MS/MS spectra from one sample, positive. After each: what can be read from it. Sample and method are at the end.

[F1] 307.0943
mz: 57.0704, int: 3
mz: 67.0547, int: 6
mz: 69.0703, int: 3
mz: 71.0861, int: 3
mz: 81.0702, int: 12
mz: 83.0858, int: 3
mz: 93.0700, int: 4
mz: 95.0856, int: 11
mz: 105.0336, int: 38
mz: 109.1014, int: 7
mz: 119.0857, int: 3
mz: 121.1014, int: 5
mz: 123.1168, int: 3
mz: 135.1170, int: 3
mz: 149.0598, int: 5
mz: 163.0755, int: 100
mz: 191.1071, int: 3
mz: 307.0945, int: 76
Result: Main product ions: 163.0755 C10H11O2+, 105.0336 C7H5O+. Likely formula C17H16O4 ([M+Na]+, ion C17H16NaO4+). (p = 0.90). RT 5.2 min.
Chance of each structure for C17H16O4 [M+Na]+: CC(COC(=O)c1ccccc1)OC(=O)c1ccccc1, p=0.47 | 3-benzoyloxypropyl benzoate, O=C(OCCCOC(=O)c1ccccc1)c1ccccc1, p=0.14 | something else, p=0.39

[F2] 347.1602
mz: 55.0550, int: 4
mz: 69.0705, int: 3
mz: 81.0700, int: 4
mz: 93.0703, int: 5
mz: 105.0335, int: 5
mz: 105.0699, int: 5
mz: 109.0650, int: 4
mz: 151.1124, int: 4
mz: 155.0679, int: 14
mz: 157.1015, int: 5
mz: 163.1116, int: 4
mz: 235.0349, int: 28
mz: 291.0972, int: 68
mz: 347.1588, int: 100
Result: Main product ions: 291.0972 C10H21NaO6P+, 235.0349 C6H13NaO6P+, 155.0679 C6H12NaO3+, 105.0335 C7H5O+. Likely formula C14H29O6P ([M+Na]+, ion C14H29NaO6P+). (p = 0.95). RT 5.2 min.
Chance of each structure for C14H29O6P [M+Na]+: CCCCOC(=O)COP(=O)(OCCCC)OCCCC (in silico), p=0.17 | something else, p=0.83

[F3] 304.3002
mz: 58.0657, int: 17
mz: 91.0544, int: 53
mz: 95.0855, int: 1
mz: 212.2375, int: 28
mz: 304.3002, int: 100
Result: Ion formula C21H38N+; adduct and structure open. (p = 1.00). RT 5.3 min.

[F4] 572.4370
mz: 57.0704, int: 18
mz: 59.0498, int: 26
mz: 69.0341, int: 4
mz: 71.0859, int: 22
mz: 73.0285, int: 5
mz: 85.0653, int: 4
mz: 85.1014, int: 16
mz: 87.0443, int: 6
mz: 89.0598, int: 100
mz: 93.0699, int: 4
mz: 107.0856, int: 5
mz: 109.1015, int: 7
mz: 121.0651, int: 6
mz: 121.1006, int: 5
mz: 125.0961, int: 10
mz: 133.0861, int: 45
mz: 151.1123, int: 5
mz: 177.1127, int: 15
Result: Likely formula C28H58O10 ([M+NH4]+, ion C28H62NO10+). (p = 0.94). RT 5.3 min.
Chance of each structure for C28H58O10 [M+NH4]+: CCCCCCCCCCOCCOCCOCCOCCOCCOCCOCCOCCOCCO, p=0.53 | CC(C)CCCCCCCOCCOCCOCCOCCOCCOCCOCCOCCOCCO, p=0.04 | something else, p=0.43

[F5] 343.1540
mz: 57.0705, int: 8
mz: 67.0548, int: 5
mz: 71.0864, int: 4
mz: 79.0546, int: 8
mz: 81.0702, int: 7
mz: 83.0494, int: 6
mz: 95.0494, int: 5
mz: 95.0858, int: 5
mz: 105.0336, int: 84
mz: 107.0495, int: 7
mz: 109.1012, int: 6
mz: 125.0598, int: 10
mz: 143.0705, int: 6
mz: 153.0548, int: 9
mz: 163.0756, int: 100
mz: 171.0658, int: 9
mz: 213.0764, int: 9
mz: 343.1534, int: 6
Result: Ion formula C20H23O5+; adduct and structure open. (p = 0.99). RT 5.3 min.
Chance of each structure for C20H22O5 [M+H]+: Di(propylene glycol) dibenzoate, CC(COCC(C)OC(=O)c1ccccc1)OC(=O)c1ccccc1, p=0.30 | 2-(2-benzoyloxypropoxy)propyl benzoate, CC(COC(=O)c1ccccc1)OCC(C)OC(=O)c1ccccc1, p=0.22 | 3-(3-benzoyloxypropoxy)propyl benzoate, O=C(OCCCOCCCOC(=O)c1ccccc1)c1ccccc1, p=0.12 | 2-(1-benzoyloxypropan-2-yloxy)propyl benzoate, CC(COC(=O)c1ccccc1)OC(C)COC(=O)c1ccccc1, p=0.06 | something else, p=0.30

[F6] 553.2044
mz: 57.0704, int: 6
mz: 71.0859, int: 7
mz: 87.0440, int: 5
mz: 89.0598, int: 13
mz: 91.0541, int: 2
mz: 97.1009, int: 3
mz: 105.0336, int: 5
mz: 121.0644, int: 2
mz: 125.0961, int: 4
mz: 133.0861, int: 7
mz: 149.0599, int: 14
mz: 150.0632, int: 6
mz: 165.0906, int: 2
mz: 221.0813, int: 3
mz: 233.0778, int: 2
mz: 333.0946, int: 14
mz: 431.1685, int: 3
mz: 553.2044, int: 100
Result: Likely formula C28H34O10 ([M+Na]+, ion C28H34NaO10+). Another ion of the same compound would help confirm this. (p = 0.90). RT 5.4 min.

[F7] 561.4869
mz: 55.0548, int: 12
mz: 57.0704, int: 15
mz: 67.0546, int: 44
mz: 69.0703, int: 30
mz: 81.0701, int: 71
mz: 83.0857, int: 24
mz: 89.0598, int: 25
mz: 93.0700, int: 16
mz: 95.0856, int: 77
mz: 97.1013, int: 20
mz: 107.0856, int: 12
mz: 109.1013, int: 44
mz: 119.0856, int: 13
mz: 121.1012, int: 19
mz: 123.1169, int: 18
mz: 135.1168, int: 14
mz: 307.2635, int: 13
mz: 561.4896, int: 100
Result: Peaks explained: 109.1013 C8H13+, 95.0856 C7H11+, 81.0701 C6H9+, 67.0546 C5H7+. Ion formula C36H65O4+; adduct and structure open. (p = 1.00). RT 5.5 min.

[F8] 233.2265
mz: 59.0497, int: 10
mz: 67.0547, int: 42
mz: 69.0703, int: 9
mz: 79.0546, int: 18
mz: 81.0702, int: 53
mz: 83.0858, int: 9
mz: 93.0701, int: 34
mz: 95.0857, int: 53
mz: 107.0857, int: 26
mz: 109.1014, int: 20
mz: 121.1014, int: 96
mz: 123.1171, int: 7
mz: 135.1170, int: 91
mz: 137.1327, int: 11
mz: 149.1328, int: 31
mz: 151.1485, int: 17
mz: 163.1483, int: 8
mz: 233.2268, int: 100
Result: Ion formula C17H29+; adduct and structure open. (p = 1.00). RT 5.8 min.

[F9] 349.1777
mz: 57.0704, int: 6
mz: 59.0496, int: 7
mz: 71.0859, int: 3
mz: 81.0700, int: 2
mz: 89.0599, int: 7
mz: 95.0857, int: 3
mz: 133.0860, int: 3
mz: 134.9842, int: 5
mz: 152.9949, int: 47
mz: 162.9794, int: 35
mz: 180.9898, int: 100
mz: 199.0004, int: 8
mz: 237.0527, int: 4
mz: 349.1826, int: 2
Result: Ion formula C16H30O6P+; adduct and structure open. Another ion of the same compound would help confirm this. (p = 0.91). RT 6.0 min.

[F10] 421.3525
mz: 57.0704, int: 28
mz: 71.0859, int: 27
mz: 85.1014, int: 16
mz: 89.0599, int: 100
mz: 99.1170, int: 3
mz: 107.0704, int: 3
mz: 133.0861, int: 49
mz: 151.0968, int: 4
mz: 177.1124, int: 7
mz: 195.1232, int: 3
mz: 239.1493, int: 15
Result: Likely formula C23H48O6 ([M+H]+, ion C23H49O6+). (p = 0.98). RT 6.1 min.
Chance of each structure for C23H48O6 [M+H]+: 2-[2-[2-[2-(2-tridecoxyethoxy)ethoxy]ethoxy]ethoxy]ethanol, CCCCCCCCCCCCCOCCOCCOCCOCCOCCO, p=0.48 | something else, p=0.52

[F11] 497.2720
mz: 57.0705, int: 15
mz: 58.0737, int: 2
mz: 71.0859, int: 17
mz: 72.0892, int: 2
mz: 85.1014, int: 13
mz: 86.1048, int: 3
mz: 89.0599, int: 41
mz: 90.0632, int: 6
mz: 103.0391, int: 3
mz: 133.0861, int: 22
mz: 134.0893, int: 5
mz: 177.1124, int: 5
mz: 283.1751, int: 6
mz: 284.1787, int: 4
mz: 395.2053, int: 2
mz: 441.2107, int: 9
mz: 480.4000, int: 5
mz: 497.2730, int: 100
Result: Likely formula C24H42O9 ([M+Na]+, ion C24H42NaO9+). (p = 0.92). RT 6.1 min.

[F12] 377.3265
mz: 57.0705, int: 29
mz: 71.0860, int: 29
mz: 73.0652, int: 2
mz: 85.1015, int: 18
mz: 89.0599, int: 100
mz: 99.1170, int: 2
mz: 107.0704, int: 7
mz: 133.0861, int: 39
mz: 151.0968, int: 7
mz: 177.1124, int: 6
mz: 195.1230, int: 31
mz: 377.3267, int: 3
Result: Ion formula C21H45O5+; adduct and structure open. (p = 1.00). RT 6.1 min.

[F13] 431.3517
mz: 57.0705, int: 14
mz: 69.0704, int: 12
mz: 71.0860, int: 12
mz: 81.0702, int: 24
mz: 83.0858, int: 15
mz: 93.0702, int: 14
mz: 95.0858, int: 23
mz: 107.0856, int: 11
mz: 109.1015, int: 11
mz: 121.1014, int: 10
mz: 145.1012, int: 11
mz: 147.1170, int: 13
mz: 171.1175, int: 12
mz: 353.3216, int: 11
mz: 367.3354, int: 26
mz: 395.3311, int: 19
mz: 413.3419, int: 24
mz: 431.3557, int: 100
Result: Main product ions: 367.3354 C27H43+, 81.0702 C6H9+. Level 3: related to the [M+H-H2O]+ ion of 7alpha-Hydroxycholesterol, CC(C)CCCC(C)C1CCC2C3C(O)C=C4CC(O)CCC4(C)C3CCC12C, with +CH2O2 (+46.0055 Da). (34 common, 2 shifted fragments) That gives C28H47O3+. Treat the relationship as a lead only. RT 6.2 min.

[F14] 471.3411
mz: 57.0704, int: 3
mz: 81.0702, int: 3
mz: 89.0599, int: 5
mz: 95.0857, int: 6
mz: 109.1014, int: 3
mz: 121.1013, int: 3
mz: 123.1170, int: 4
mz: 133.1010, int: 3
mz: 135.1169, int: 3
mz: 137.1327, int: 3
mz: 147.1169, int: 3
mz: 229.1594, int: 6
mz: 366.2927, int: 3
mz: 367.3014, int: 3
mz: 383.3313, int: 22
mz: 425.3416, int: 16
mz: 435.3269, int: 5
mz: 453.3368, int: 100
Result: Not annotated. RT 6.3 min.

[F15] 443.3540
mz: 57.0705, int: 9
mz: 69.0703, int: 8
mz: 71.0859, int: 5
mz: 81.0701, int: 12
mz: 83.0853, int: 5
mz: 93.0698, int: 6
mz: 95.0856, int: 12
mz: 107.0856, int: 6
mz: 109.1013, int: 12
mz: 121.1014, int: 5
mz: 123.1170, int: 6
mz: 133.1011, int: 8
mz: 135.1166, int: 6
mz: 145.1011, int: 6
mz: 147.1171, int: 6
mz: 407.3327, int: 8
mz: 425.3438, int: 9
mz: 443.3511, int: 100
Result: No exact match. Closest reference: cholestan-6-oxo-3,5-diol (LMST01010126), CC(C)CCCC(C)C1CCC2C3CC(=O)C4(O)CC(O)CCC4(C)C3CCC12C ([M+H-H2O]+ 401.3414), shifted by +42.0106 (+C2H2O). (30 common, 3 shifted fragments) Ion formula C29H47O3+. Treat the relationship as a lead only. RT 6.3 min.

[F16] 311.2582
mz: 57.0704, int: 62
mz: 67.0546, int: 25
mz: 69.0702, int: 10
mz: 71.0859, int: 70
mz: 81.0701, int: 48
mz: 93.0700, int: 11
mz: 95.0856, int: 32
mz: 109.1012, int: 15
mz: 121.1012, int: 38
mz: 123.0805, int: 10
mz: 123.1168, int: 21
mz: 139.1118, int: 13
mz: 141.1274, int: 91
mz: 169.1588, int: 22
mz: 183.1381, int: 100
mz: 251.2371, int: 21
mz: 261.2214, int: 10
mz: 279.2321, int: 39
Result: Assigned ions: 183.1381 C11H19O2+, 141.1274 C9H17O+, 71.0859 C5H11+, 57.0704 C4H9+. Ion formula C19H35O3+; adduct and structure open. Possibly formed in the source. (p = 1.00). RT 6.4 min.

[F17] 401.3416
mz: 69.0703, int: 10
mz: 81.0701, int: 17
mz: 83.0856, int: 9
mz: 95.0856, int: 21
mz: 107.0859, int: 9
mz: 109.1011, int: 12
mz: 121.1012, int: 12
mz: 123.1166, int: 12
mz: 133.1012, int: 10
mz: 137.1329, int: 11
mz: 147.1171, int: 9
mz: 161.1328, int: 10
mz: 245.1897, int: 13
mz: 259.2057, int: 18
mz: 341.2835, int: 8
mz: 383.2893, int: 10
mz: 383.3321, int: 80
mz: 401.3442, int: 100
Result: Likely formula C27H44O2 ([M+H]+, ion C27H45O2+). (p = 0.85). RT 6.5 min.
Chance of each structure for C27H44O2 [M+H]+: Calcidiol, C=C1CCC(O)CC1=CC=C1CCCC2(C)C1CCC2C(C)CCCC(C)(C)O, p=0.46 | cholesta-5,7-dien-3beta,25-diol, CC(CCCC(C)(C)O)C1CCC2C3=CC=C4CC(O)CCC4(C)C3CCC21C, p=0.09 | 25-epoxycholesterol, CC(CCC1OC1(C)C)C1CCC2C3CC=C4CC(O)CCC4(C)C3CCC12C, p=0.06 | CCC1(O)CCC2C(=CCC3C2CCC2(C)C(C(C)CCC4(O)CC4)CCC32)C1, p=0.05 | CC(=O)C1(C)CCC2C(C)(CCC3(C)C4CC(C)(C)CCC4(C)CCC23C)C1=O, p=0.04 | something else, p=0.30

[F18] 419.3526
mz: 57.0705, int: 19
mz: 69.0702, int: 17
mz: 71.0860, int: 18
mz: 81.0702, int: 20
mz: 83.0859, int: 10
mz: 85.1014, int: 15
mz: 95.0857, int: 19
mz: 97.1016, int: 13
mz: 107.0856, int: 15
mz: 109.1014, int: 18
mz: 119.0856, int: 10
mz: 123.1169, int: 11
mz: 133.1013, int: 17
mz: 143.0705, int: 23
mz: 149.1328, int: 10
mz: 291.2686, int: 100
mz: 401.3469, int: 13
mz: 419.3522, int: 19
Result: Assigned ions: 291.2686 C20H35O+, 143.0705 C7H11O3+, 81.0702 C6H9+, 57.0705 C4H9+. Ion formula C27H47O3+; adduct and structure open. (p = 1.00). RT 6.5 min.

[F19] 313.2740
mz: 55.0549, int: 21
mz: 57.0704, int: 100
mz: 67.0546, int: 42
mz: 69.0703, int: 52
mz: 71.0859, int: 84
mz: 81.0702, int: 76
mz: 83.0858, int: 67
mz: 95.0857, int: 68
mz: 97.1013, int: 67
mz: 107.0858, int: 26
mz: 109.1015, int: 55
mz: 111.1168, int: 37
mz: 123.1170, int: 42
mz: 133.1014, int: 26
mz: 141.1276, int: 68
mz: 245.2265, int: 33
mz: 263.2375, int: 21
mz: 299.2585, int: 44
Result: Ion formula C19H37O3+; adduct and structure open. (p = 1.00). RT 6.6 min.

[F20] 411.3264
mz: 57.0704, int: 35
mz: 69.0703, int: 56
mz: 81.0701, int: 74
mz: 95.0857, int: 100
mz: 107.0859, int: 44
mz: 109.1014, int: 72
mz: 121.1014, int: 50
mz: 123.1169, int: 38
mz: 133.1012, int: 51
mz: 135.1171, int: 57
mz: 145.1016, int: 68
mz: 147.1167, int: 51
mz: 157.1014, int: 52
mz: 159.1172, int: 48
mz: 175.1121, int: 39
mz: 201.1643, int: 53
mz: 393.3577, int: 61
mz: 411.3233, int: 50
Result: Ion formula C28H43O2+; adduct and structure open. (p = 0.98). RT 6.6 min.

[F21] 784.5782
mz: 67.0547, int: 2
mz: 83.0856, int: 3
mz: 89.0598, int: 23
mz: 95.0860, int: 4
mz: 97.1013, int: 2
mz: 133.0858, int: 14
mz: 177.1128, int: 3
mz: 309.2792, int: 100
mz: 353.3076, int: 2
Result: Likely formula C40H78O13 ([M+NH4]+, ion C40H82NO13+). (p = 0.97). RT 6.7 min.
Chance of each structure for C40H78O13 [M+NH4]+: CCCCCCCCC=CCCCCCCCC(=O)OCCOCCOCCOCCOCCOCCOCCOCCOCCOCCOCCO (in silico), p=0.20 | something else, p=0.80

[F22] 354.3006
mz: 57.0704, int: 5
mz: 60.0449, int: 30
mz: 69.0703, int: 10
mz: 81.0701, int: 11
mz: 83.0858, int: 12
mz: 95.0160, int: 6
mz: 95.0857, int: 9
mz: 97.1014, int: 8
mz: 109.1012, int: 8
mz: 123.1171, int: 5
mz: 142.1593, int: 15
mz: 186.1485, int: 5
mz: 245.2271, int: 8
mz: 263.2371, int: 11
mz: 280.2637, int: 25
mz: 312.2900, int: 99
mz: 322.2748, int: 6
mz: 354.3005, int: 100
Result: Ion formula C21H40NO3+; adduct and structure open. Class: Fatty Acyls. (p = 1.00). RT 6.7 min.

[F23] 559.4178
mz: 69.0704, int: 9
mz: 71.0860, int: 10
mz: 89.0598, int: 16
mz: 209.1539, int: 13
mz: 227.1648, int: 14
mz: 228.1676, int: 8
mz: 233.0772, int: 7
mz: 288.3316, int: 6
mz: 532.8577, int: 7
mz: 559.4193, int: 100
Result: Likely formula C29H60O8 ([M+Na]+, ion C29H60NaO8+). Class: Organooxygen compounds. Another ion of the same compound would help confirm this. (p = 0.92). RT 6.7 min.

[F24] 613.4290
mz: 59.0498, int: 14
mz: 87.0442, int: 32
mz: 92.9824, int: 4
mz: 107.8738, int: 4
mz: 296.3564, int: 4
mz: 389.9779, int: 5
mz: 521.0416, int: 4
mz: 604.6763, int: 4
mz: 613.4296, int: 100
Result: Likely formula C32H62O9 ([M+Na]+, ion C32H62NaO9+). Another ion of the same compound would help confirm this. (p = 0.91). RT 6.8 min.

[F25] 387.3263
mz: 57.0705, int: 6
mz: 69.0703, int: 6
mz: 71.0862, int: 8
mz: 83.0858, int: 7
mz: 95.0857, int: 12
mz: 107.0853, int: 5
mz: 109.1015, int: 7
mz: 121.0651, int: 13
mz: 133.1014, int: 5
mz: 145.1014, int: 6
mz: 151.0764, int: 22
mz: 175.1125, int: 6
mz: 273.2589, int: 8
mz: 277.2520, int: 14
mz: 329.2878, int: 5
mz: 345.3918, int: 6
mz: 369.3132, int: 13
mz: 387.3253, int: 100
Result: Ion formula C26H43O2+; adduct and structure open. (p = 0.97). RT 6.9 min.

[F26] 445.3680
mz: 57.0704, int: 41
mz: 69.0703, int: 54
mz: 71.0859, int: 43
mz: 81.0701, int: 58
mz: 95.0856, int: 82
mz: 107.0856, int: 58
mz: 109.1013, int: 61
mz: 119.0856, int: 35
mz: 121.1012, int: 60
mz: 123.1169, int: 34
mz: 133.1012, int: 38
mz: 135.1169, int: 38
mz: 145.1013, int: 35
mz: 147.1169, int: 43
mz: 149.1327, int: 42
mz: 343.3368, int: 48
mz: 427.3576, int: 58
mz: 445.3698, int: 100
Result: Peaks explained: 427.3576 C29H47O2+, 121.1012 C9H13+, 109.1013 C8H13+, 107.0856 C8H11+, 95.0856 C7H11+, 81.0701 C6H9+. Ion formula C29H49O3+; adduct and structure open. (p = 1.00). RT 6.9 min.

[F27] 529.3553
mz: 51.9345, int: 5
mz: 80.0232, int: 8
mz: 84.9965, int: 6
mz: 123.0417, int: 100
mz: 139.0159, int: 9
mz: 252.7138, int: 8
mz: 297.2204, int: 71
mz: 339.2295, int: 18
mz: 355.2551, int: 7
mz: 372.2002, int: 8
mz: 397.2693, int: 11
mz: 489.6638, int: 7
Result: Unassigned. RT 7.1 min.

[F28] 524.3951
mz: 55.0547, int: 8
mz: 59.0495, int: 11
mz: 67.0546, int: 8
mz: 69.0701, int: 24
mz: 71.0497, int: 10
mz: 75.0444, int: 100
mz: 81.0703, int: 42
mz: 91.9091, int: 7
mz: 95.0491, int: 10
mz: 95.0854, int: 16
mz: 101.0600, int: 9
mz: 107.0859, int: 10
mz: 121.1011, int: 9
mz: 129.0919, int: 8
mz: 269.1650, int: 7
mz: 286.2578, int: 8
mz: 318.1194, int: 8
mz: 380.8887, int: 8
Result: Peaks explained: 95.0854 C7H11+, 81.0703 C6H9+, 75.0444 C3H7O2+, 69.0701 C5H9+. Precursor ion composition C30H54NO6+; no structure assigned. RT 7.1 min.

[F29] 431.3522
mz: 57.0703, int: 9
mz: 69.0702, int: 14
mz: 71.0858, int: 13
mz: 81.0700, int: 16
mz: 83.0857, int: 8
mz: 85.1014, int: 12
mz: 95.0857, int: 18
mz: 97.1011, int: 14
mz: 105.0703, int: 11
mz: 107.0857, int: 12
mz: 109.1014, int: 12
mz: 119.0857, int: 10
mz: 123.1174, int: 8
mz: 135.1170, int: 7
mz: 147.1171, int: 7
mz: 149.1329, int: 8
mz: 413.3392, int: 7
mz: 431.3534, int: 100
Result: Ion formula C28H47O3+; adduct and structure open. Class: Steroids and steroid derivatives. (p = 0.99). RT 7.1 min.

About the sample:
Species: Homo sapiens
Mass spectrometer: Q Exactive
Study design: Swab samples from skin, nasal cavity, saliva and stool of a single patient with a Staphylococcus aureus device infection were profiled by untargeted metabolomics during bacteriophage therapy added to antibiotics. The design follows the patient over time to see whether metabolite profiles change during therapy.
Run details: material: skin swab; time: day 3; extract: ethanol-water (1:1); method: C18 reverse phase, positive ESI, Q Exactive; clinical group: Staphylococcus aureus device infection; treatment: bacteriophage therapy with antibiotics
Project: Bacteriophage
Repository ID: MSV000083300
